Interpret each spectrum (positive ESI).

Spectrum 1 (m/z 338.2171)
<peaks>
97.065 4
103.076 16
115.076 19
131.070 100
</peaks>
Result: Likely formula C15H28O7 ([M+NH4]+, ion C15H32NO7+). Retention time: 5.7 min.
Peak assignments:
131.070 C6H11O3+
115.076 C6H11O2+
103.076 C5H11O2+
97.065 C6H9O+

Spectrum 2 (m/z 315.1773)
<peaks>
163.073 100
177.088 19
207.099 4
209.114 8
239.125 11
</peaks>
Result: Ion formula C12H23N6O4+; adduct and structure open. Another ion of the same compound would help confirm this. Retention time: 5.7 min.
Peak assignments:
239.125 C9H15N6O2+ (loss of C3H8O2)
209.114 C8H13N6O+
163.073 C6H7N6+

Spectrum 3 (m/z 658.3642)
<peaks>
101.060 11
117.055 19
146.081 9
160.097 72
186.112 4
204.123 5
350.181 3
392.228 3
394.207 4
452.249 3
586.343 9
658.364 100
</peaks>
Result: Level 4: C29H56NO15+. Retention time: 5.7 min.
Peak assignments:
658.364 C29H56NO15+ (precursor)
586.343 C26H52NO13+ (loss of C3H4O2)
452.249 C20H38NO10+
394.207 C17H32NO9+
392.228 C18H34NO8+
350.181 C15H28NO8+
204.123 C9H18NO4+
186.112 C9H16NO3+
160.097 C7H14NO3+
146.081 C6H12NO3+
117.055 C5H9O3+
101.060 C5H9O2+

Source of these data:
Source given for the study: environmental samples
Mass spectrometer: Q Exactive
Preparation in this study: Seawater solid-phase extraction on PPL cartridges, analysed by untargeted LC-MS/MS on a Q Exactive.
Material: coastal sea water DOM
Extract: PPL solid-phase extraction
Dataset: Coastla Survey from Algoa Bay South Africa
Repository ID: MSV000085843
